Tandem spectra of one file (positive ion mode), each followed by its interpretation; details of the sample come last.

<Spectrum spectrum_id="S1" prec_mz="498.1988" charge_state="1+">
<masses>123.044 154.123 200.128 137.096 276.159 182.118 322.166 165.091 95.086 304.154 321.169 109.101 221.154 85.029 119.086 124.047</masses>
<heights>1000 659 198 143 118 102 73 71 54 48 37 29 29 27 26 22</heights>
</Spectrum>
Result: C23H32NO11+; most likely C23H31NO11 as [M+H]+. No structure assigned. RT 2.7 min.
Assigned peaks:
  m/z 322.166 C17H24NO5+
  m/z 304.154 C17H22NO4+
  m/z 276.159 C16H22NO3+
  m/z 200.128 C10H18NO3+
  m/z 182.118 C10H16NO2+
  m/z 165.091 C10H13O2+
  m/z 154.123 C9H16NO+
  m/z 137.096 C9H13O+
  m/z 123.044 C7H7O2+
  m/z 95.086 C7H11+

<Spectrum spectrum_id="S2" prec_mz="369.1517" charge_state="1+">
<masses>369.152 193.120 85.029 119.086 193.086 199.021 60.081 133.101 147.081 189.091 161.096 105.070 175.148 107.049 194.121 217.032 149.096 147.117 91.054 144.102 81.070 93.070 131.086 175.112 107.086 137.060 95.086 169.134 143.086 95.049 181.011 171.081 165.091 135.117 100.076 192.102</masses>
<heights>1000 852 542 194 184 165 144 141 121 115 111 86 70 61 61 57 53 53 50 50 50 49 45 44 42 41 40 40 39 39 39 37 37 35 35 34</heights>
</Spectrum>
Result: C16H26NaO8+; most likely C16H26O8 as [M+Na]+. No structure assigned. RT 2.7 min.
Assigned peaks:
  m/z 369.152 precursor
  m/z 217.032 C6H10NaO7+
  m/z 199.021 C6H8NaO6+
  m/z 193.120 C10H18NaO2+
  m/z 193.086 C11H13O3+
  m/z 189.091 C12H13O2+
  m/z 181.011 C6H6NaO5+
  m/z 175.148 C13H19+
  m/z 175.112 C12H15O+
  m/z 171.081 C12H11O+
  m/z 165.091 C10H13O2+
  m/z 161.096 C11H13O+
  m/z 149.096 C10H13O+
  m/z 147.117 C11H15+
  m/z 147.081 C10H11O+
  m/z 143.086 C11H11+
  m/z 137.060 C8H9O2+
  m/z 135.117 C10H15+
  m/z 133.101 C10H13+
  m/z 131.086 C10H11+
  m/z 119.086 C9H11+
  m/z 107.086 C8H11+
  m/z 107.049 C7H7O+
  m/z 105.070 C8H9+
  m/z 95.086 C7H11+
  m/z 95.049 C6H7O+
  m/z 93.070 C7H9+
  m/z 91.054 C7H7+
  m/z 85.029 C4H5O2+
  m/z 81.070 C6H9+

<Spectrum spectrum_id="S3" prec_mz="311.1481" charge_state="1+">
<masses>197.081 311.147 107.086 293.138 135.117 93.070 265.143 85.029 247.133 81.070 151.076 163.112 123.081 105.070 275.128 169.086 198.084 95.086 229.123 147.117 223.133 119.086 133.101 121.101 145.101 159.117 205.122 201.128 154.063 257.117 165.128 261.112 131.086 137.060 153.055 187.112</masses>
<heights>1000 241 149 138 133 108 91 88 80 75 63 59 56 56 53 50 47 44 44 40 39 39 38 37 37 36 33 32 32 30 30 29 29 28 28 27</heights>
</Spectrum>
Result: C16H23O6+; most likely C16H22O6 as [M+H]+. No structure assigned. RT 2.8 min.
Candidates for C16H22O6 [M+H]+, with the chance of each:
  0.08 COC1=C(OC)C(=O)C(CCC(C)CCC(=O)O)=C(C)C1=O
  0.05 COc1c(O)c(C)c2c(c1OC)OC(C)(CCC(=O)O)CC2
  0.87 something else
Assigned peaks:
  m/z 311.147 precursor
  m/z 293.138 C16H21O5+ (H2O lost)
  m/z 275.128 C16H19O4+ (2 H2O lost)
  m/z 265.143 C15H21O4+ (CH2O2 lost)
  m/z 247.133 C15H19O3+ (CH2O2 + H2O lost)
  m/z 229.123 C15H17O2+ (CH6O4 lost)
  m/z 197.081 C10H13O4+
  m/z 169.086 C9H13O3+
  m/z 163.112 C11H15O+
  m/z 151.076 C9H11O2+
  m/z 135.117 C10H15+
  m/z 123.081 C8H11O+
  m/z 107.086 C8H11+
  m/z 105.070 C8H9+
  m/z 95.086 C7H11+
  m/z 93.070 C7H9+
  m/z 85.029 C4H5O2+
  m/z 81.070 C6H9+

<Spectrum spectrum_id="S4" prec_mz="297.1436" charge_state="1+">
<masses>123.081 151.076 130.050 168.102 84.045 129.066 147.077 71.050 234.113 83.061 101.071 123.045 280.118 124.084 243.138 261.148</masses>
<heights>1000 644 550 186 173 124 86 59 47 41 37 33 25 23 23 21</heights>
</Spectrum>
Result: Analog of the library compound (NC(=O)CCC(NC(=O)CCc1ccccc1)C(=O)O); mass difference +18.0106, +H2O. 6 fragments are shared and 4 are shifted. That gives C14H21N2O5+. Likely change: water added: a hydrated form, or a less dehydrated ion of the same compound. The scaffold is a hypothesis. RT 2.8 min.
Assigned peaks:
  m/z 280.118 C14H18NO5+ (NH3 lost)
  m/z 168.102 C9H14NO2+
  m/z 151.076 C9H11O2+
  m/z 147.077 C5H11N2O3+
  m/z 130.050 C5H8NO3+
  m/z 129.066 C5H9N2O2+
  m/z 123.081 C8H11O+
  m/z 101.071 C4H9N2O+
  m/z 84.045 C4H6NO+
  m/z 83.061 C4H7N2+

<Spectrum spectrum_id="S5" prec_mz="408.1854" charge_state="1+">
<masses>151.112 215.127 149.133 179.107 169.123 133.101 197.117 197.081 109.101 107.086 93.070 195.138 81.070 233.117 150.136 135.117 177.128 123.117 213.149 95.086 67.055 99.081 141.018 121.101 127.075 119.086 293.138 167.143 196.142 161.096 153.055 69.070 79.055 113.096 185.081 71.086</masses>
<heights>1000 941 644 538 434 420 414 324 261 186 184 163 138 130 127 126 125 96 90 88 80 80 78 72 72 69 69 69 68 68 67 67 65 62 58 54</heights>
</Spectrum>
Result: C17H30NO10+; most likely C17H26O10 as [M+NH4]+. No structure assigned. RT 2.8 min.
Assigned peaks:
  m/z 293.138 C16H21O5+
  m/z 233.117 C14H17O3+
  m/z 215.127 C11H19O4+
  m/z 213.149 C12H21O3+
  m/z 197.117 C11H17O3+
  m/z 197.081 C10H13O4+
  m/z 195.138 C12H19O2+
  m/z 185.081 C9H13O4+
  m/z 179.107 C11H15O2+
  m/z 177.128 C12H17O+
  m/z 169.123 C10H17O2+
  m/z 167.143 C11H19O+
  m/z 161.096 C11H13O+
  m/z 153.055 C8H9O3+
  m/z 151.112 C10H15O+
  m/z 149.133 C11H17+
  m/z 141.018 C6H5O4+
  m/z 135.117 C10H15+
  m/z 133.101 C10H13+
  m/z 127.075 C7H11O2+
  m/z 123.117 C9H15+
  m/z 121.101 C9H13+
  m/z 119.086 C9H11+
  m/z 113.096 C7H13O+
  m/z 109.101 C8H13+
  m/z 107.086 C8H11+
  m/z 99.081 C6H11O+
  m/z 95.086 C7H11+
  m/z 93.070 C7H9+
  m/z 81.070 C6H9+
  m/z 79.055 C6H7+
  m/z 71.086 C5H11+
  m/z 69.070 C5H9+
  m/z 67.055 C5H7+

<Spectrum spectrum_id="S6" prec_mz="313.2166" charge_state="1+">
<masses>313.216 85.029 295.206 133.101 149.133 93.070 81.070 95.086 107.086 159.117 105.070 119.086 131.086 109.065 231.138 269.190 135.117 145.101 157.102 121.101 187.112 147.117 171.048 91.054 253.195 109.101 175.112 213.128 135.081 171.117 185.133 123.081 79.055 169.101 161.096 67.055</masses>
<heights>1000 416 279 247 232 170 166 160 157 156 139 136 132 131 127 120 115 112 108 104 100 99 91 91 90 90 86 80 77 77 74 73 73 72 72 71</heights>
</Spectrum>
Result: Ion formula C21H29O2+; adduct and structure open. RT 3.0 min.
Assigned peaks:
  m/z 313.216 precursor
  m/z 295.206 C21H27O+ (H2O lost)
  m/z 269.190 C19H25O+ (C2H4O lost)
  m/z 253.195 C19H25+ (C2H4O2 lost)
  m/z 231.138 C15H19O2+ (C6H10 lost)
  m/z 213.128 C15H17O+
  m/z 187.112 C13H15O+
  m/z 185.133 C14H17+
  m/z 175.112 C12H15O+
  m/z 171.117 C13H15+
  m/z 169.101 C13H13+
  m/z 161.096 C11H13O+
  m/z 159.117 C12H15+
  m/z 157.102 C12H13+
  m/z 149.133 C11H17+
  m/z 147.117 C11H15+
  m/z 145.101 C11H13+
  m/z 135.117 C10H15+
  m/z 135.081 C9H11O+
  m/z 133.101 C10H13+
  m/z 131.086 C10H11+
  m/z 123.081 C8H11O+
  m/z 121.101 C9H13+
  m/z 119.086 C9H11+
  m/z 109.101 C8H13+
  m/z 109.065 C7H9O+
  m/z 107.086 C8H11+
  m/z 105.070 C8H9+
  m/z 95.086 C7H11+
  m/z 93.070 C7H9+
  m/z 91.054 C7H7+
  m/z 85.029 C4H5O2+
  m/z 81.070 C6H9+
  m/z 79.055 C6H7+
  m/z 67.055 C5H7+

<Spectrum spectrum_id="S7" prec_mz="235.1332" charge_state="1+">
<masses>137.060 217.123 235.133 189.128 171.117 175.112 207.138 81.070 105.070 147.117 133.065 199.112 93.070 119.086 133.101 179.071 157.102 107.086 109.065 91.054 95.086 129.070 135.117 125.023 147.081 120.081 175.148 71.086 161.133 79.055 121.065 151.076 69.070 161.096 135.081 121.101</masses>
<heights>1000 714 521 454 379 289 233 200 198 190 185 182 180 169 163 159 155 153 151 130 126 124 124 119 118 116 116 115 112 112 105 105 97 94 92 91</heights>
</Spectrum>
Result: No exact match. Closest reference: Terrecyclic Acid, C=C1C(=O)CC2C3CCC(C(=O)O)C12CC3(C)C ([M+H]+ 249.1485), shifted by -14.0157 (-CH2). (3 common, 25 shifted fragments) Ion C14H19O3+, neutral C14H18O3. The link is tentative. RT 3.1 min.
Assigned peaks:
  m/z 235.133 precursor
  m/z 217.123 C14H17O2+ (H2O lost)
  m/z 207.138 C13H19O2+ (CO lost)
  m/z 199.112 C14H15O+ (2 H2O lost)
  m/z 189.128 C13H17O+ (CH2O2 lost)
  m/z 179.071 C10H11O3+ (C4H8 lost)
  m/z 175.112 C12H15O+ (C2H4O2 lost)
  m/z 171.117 C13H15+ (CH2O2 + H2O lost)
  m/z 161.133 C12H17+ (C2H2O3 lost)
  m/z 161.096 C11H13O+ (C3H6O2 lost)
  m/z 157.102 C12H13+ (C2H6O3 lost)
  m/z 151.076 C9H11O2+ (C5H8O lost)
  m/z 147.117 C11H15+ (C3H4O3 lost)
  m/z 147.081 C10H11O+ (C4H8O2 lost)
  m/z 137.060 C8H9O2+ (C6H10O lost)
  m/z 135.117 C10H15+
  m/z 133.101 C10H13+
  m/z 133.065 C9H9O+
  m/z 129.070 C10H9+
  m/z 121.101 C9H13+
  m/z 119.086 C9H11+
  m/z 109.065 C7H9O+
  m/z 107.086 C8H11+
  m/z 105.070 C8H9+
  m/z 95.086 C7H11+
  m/z 93.070 C7H9+
  m/z 91.054 C7H7+
  m/z 81.070 C6H9+
  m/z 79.055 C6H7+

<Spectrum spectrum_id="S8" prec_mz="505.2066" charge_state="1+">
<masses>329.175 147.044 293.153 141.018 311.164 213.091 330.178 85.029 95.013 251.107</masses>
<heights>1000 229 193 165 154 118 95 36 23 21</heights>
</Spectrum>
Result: C26H33O10+; most likely C26H32O10 as [M+H]+. No structure assigned. RT 3.1 min.
Assigned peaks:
  m/z 329.175 C20H25O4+
  m/z 311.164 C20H23O3+
  m/z 293.153 C20H21O2+
  m/z 213.091 C14H13O2+
  m/z 147.044 C9H7O2+
  m/z 141.018 C6H5O4+

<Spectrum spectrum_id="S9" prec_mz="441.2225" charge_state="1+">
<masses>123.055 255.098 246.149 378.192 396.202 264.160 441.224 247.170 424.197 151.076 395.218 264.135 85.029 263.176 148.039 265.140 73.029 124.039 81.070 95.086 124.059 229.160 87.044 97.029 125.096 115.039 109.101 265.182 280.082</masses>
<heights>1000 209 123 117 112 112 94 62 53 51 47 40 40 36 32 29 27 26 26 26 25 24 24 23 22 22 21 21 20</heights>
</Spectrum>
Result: Ion formula C21H33N2O8+; adduct and structure open. RT 3.1 min.
Assigned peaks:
  m/z 441.224 precursor
  m/z 424.197 C21H30NO8+ (NH3 lost)
  m/z 396.202 C20H30NO7+ (CH3NO lost)
  m/z 395.218 C20H31N2O6+ (CH2O2 lost)
  m/z 378.192 C20H28NO6+ (CH5NO2 lost)
  m/z 264.160 C15H22NO3+
  m/z 255.098 C11H15N2O5+
  m/z 247.170 C16H23O2+
  m/z 246.149 C15H20NO2+
  m/z 151.076 C9H11O2+
  m/z 123.055 C6H7N2O+

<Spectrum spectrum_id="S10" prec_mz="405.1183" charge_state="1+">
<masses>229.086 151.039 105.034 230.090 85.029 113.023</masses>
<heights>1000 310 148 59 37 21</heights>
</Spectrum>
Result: C20H21O9+; most likely C20H20O9 as [M+H]+. No structure assigned. RT 3.2 min.
Candidates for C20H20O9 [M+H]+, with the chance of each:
  0.20 COc1ccc(C(=O)c2ccccc2)c(OC2OC(C(=O)O)C(O)C(O)C2O)c1 (in silico)
  0.80 something else
Assigned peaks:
  m/z 229.086 C14H13O3+
  m/z 151.039 C8H7O3+
  m/z 105.034 C7H5O+

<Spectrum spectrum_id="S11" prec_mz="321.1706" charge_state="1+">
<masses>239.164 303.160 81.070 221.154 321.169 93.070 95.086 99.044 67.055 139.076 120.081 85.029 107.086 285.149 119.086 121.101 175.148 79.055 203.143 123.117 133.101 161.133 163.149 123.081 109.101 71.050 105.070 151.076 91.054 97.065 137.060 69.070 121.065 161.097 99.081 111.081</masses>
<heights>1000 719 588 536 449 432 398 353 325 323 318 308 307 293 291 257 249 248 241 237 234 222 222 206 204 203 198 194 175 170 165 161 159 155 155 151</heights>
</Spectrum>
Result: The ion is best explained as C18H25O5+. RT 3.2 min.
Assigned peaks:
  m/z 321.169 precursor
  m/z 303.160 C18H23O4+ (H2O lost)
  m/z 285.149 C18H21O3+ (2 H2O lost)
  m/z 239.164 C14H23O3+ (C4H2O2 lost)
  m/z 221.154 C14H21O2+
  m/z 203.143 C14H19O+
  m/z 175.148 C13H19+
  m/z 163.149 C12H19+
  m/z 161.133 C12H17+
  m/z 161.097 C11H13O+
  m/z 151.076 C9H11O2+
  m/z 139.076 C8H11O2+
  m/z 137.060 C8H9O2+
  m/z 133.101 C10H13+
  m/z 123.117 C9H15+
  m/z 123.081 C8H11O+
  m/z 121.101 C9H13+
  m/z 121.065 C8H9O+
  m/z 119.086 C9H11+
  m/z 111.081 C7H11O+
  m/z 109.101 C8H13+
  m/z 107.086 C8H11+
  m/z 105.070 C8H9+
  m/z 99.081 C6H11O+
  m/z 99.044 C5H7O2+
  m/z 97.065 C6H9O+
  m/z 95.086 C7H11+
  m/z 93.070 C7H9+
  m/z 91.054 C7H7+
  m/z 85.029 C4H5O2+
  m/z 81.070 C6H9+
  m/z 79.055 C6H7+
  m/z 71.050 C4H7O+
  m/z 69.070 C5H9+
  m/z 67.055 C5H7+

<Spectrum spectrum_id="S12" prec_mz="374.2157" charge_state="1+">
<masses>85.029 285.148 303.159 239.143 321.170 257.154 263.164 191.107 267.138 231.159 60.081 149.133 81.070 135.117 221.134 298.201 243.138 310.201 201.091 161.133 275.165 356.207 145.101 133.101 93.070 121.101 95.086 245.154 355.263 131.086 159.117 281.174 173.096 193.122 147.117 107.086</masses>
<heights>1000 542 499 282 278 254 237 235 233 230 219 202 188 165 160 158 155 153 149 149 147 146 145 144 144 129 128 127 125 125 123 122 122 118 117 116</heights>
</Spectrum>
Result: Ion formula C18H32NO7+; adduct and structure open. RT 3.3 min.
Assigned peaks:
  m/z 356.207 C18H30NO6+ (H2O lost)
  m/z 321.170 C18H25O5+ (2 H2O + NH3 lost)
  m/z 310.201 C17H28NO4+ (CH2O2 + H2O lost)
  m/z 303.159 C18H23O4+ (H9NO3 lost)
  m/z 298.201 C16H28NO4+ (C2H4O3 lost)
  m/z 285.148 C18H21O3+ (H11NO4 lost)
  m/z 281.174 C16H25O4+ (C2H7NO3 lost)
  m/z 275.165 C17H23O3+ (CH9NO4 lost)
  m/z 263.164 C16H23O3+
  m/z 257.154 C17H21O2+
  m/z 245.154 C16H21O2+
  m/z 243.138 C16H19O2+
  m/z 239.143 C17H19O+
  m/z 231.159 C12H23O4+
  m/z 201.091 C13H13O2+
  m/z 193.122 C12H17O2+
  m/z 191.107 C12H15O2+
  m/z 173.096 C12H13O+
  m/z 161.133 C12H17+
  m/z 159.117 C12H15+
  m/z 149.133 C11H17+
  m/z 147.117 C11H15+
  m/z 145.101 C11H13+
  m/z 135.117 C10H15+
  m/z 133.101 C10H13+
  m/z 131.086 C10H11+
  m/z 121.101 C9H13+
  m/z 107.086 C8H11+
  m/z 95.086 C7H11+
  m/z 93.070 C7H9+
  m/z 85.029 C4H5O2+
  m/z 81.070 C6H9+

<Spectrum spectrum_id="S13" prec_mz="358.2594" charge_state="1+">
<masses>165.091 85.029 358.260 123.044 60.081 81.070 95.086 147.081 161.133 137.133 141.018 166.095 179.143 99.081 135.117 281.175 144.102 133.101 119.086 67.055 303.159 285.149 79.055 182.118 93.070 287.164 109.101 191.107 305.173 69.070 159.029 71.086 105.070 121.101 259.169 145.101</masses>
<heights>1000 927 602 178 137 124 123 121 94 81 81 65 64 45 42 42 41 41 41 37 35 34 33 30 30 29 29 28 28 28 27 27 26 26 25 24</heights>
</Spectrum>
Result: [M+H]+ of CAR 12:1;O, C19H35NO5 (rule-based lipid annotation). RT 3.3 min.
Assigned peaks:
  m/z 358.260 precursor
  m/z 281.175 C16H25O4+ (C3H11NO lost)
  m/z 179.143 C12H19O+
  m/z 165.091 C10H13O2+
  m/z 161.133 C12H17+
  m/z 147.081 C10H11O+
  m/z 144.102 C7H14NO2+
  m/z 141.018 C6H5O4+
  m/z 137.133 C10H17+
  m/z 135.117 C10H15+
  m/z 133.101 C10H13+
  m/z 123.044 C7H7O2+
  m/z 119.086 C9H11+
  m/z 99.081 C6H11O+
  m/z 95.086 C7H11+
  m/z 85.029 C4H5O2+
  m/z 81.070 C6H9+
  m/z 60.081 C3H10N+

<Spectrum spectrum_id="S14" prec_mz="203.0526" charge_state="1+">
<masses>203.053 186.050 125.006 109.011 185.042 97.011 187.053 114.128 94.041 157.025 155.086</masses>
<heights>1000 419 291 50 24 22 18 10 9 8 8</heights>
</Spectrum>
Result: Diphenylsulfoxide, C12H10OS, [M+H]+, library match (level 2). SMILES O=S(c1ccccc1)c1ccccc1. RT 3.6 min.
Assigned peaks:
  m/z 203.053 precursor
  m/z 186.050 C12H10S+•
  m/z 185.042 C12H9S+ (H2O lost)
  m/z 155.086 C12H11+ (OS lost)
  m/z 125.006 C6H5OS+ (C6H6 lost)
  m/z 109.011 C6H5S+ (C6H6O lost)
  m/z 97.011 C5H5S+

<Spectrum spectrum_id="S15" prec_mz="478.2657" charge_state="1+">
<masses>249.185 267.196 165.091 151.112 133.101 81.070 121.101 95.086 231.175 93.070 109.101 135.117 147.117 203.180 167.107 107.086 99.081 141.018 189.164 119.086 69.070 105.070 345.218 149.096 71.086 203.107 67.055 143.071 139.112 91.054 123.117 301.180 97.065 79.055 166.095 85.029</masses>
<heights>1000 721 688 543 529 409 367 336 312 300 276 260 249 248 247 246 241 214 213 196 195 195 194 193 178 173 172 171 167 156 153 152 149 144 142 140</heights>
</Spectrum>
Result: C22H40NO10+; most likely C22H36O10 as [M+NH4]+. No structure assigned. RT 3.7 min.
Assigned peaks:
  m/z 301.180 C19H25O3+
  m/z 267.196 C16H27O3+
  m/z 249.185 C16H25O2+
  m/z 231.175 C16H23O+
  m/z 203.180 C15H23+
  m/z 203.107 C13H15O2+
  m/z 189.164 C14H21+
  m/z 167.107 C10H15O2+
  m/z 165.091 C10H13O2+
  m/z 151.112 C10H15O+
  m/z 149.096 C10H13O+
  m/z 147.117 C11H15+
  m/z 143.071 C7H11O3+
  m/z 141.018 C6H5O4+
  m/z 139.112 C9H15O+
  m/z 135.117 C10H15+
  m/z 133.101 C10H13+
  m/z 123.117 C9H15+
  m/z 121.101 C9H13+
  m/z 119.086 C9H11+
  m/z 109.101 C8H13+
  m/z 107.086 C8H11+
  m/z 105.070 C8H9+
  m/z 99.081 C6H11O+
  m/z 97.065 C6H9O+
  m/z 95.086 C7H11+
  m/z 93.070 C7H9+
  m/z 91.054 C7H7+
  m/z 85.029 C4H5O2+
  m/z 81.070 C6H9+
  m/z 79.055 C6H7+
  m/z 71.086 C5H11+
  m/z 69.070 C5H9+
  m/z 67.055 C5H7+

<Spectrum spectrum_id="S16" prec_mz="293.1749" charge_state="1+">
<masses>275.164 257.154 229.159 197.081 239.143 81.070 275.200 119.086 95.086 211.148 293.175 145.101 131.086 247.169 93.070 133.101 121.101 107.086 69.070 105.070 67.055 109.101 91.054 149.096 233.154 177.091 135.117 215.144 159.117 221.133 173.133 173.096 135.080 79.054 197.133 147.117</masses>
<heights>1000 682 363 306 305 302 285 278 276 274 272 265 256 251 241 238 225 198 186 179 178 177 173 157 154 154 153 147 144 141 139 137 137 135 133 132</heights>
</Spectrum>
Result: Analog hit: 12,15-dihydroxy-7-methyl-8-oxabicyclo[11.3.0]hexadeca-2,10-dien-9-one | CC1CCCC=CC2CC(O)CC2C(O)C=CC(=O)O1 | [M+H-H2O]+ | delta +30.0106 | +CH2O. (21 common, 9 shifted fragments) That gives C17H25O4+. The scaffold is a hypothesis. RT 3.8 min.
Assigned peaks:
  m/z 293.175 precursor
  m/z 275.164 C17H23O3+ (H2O lost)
  m/z 257.154 C17H21O2+ (2 H2O lost)
  m/z 247.169 C16H23O2+ (CH2O2 lost)
  m/z 239.143 C17H19O+ (3 H2O lost)
  m/z 233.154 C15H21O2+ (C2H4O2 lost)
  m/z 229.159 C16H21O+ (CH2O2 + H2O lost)
  m/z 215.144 C15H19O+ (C2H6O3 lost)
  m/z 177.091 C11H13O2+
  m/z 173.133 C13H17+
  m/z 173.096 C12H13O+
  m/z 159.117 C12H15+
  m/z 149.096 C10H13O+
  m/z 147.117 C11H15+
  m/z 145.101 C11H13+
  m/z 135.117 C10H15+
  m/z 135.080 C9H11O+
  m/z 133.101 C10H13+
  m/z 131.086 C10H11+
  m/z 121.101 C9H13+
  m/z 119.086 C9H11+
  m/z 109.101 C8H13+
  m/z 107.086 C8H11+
  m/z 105.070 C8H9+
  m/z 95.086 C7H11+
  m/z 93.070 C7H9+
  m/z 91.054 C7H7+
  m/z 81.070 C6H9+
  m/z 79.054 C6H7+
  m/z 67.055 C5H7+

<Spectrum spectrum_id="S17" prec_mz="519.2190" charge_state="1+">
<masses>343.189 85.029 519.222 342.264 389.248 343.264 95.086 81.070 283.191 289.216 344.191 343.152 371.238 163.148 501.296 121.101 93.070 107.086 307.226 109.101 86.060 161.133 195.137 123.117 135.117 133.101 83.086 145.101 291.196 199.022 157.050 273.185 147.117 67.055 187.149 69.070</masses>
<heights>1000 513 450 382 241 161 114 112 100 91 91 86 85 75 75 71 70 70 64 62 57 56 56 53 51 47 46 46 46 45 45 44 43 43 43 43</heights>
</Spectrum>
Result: C25H36NaO10+; most likely C25H36O10 as [M+Na]+. No structure assigned. RT 3.8 min.
Candidates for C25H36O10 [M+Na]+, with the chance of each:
  0.10 alpha-CMBHC glucuronide, Cc1c(C)c2c(c(C)c1OC1OC(C(=O)O)C(O)C(O)C1O)CCC(C)(CCCC(C)C(=O)O)O2
  0.90 something else
Assigned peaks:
  m/z 519.222 precursor
  m/z 343.189 C19H28NaO4+
  m/z 343.152 C18H24NaO5+
  m/z 291.196 C18H27O3+
  m/z 289.216 C19H29O2+
  m/z 283.191 C16H27O4+
  m/z 273.185 C18H25O2+
  m/z 199.022 C6H8NaO6+
  m/z 195.137 C10H20NaO2+
  m/z 187.149 C14H19+
  m/z 163.148 C12H19+
  m/z 161.133 C12H17+
  m/z 157.050 C7H9O4+
  m/z 147.117 C11H15+
  m/z 145.101 C11H13+
  m/z 135.117 C10H15+
  m/z 133.101 C10H13+
  m/z 123.117 C9H15+
  m/z 121.101 C9H13+
  m/z 109.101 C8H13+
  m/z 107.086 C8H11+
  m/z 95.086 C7H11+
  m/z 93.070 C7H9+
  m/z 85.029 C4H5O2+
  m/z 83.086 C6H11+
  m/z 81.070 C6H9+
  m/z 69.070 C5H9+
  m/z 67.055 C5H7+

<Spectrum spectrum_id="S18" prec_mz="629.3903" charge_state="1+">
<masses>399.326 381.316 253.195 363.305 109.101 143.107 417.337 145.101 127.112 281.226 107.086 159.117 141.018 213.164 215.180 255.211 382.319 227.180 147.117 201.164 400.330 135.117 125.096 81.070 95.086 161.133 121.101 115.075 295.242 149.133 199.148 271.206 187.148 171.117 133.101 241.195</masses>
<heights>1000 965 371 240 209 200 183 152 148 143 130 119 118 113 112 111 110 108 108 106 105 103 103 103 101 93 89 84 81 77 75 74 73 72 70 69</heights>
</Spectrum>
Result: C33H57O11+; most likely C33H56O11 as [M+H]+. No structure assigned. RT 3.8 min.
Assigned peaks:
  m/z 417.337 C27H45O3+
  m/z 399.326 C27H43O2+
  m/z 295.242 C22H31+
  m/z 281.226 C21H29+
  m/z 271.206 C19H27O+
  m/z 255.211 C19H27+
  m/z 253.195 C19H25+
  m/z 241.195 C18H25+
  m/z 227.180 C17H23+
  m/z 215.180 C16H23+
  m/z 213.164 C16H21+
  m/z 201.164 C15H21+
  m/z 199.148 C15H19+
  m/z 187.148 C14H19+
  m/z 171.117 C13H15+
  m/z 161.133 C12H17+
  m/z 159.117 C12H15+
  m/z 149.133 C11H17+
  m/z 147.117 C11H15+
  m/z 145.101 C11H13+
  m/z 143.107 C8H15O2+
  m/z 141.018 C6H5O4+
  m/z 135.117 C10H15+
  m/z 133.101 C10H13+
  m/z 127.112 C8H15O+
  m/z 125.096 C8H13O+
  m/z 121.101 C9H13+
  m/z 115.075 C6H11O2+
  m/z 109.101 C8H13+
  m/z 107.086 C8H11+
  m/z 95.086 C7H11+
  m/z 81.070 C6H9+

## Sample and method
Organism or sample type: Homo sapiens
Mass spectrometer: Q Exactive
Preparation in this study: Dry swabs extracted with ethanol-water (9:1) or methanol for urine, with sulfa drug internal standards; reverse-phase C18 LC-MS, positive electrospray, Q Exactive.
Extract: methanol
Method: C18 positive ESI, Q Exactive
Clinical group: healthy
Material: urine
Dataset: Amerindians UrbanizationGradient
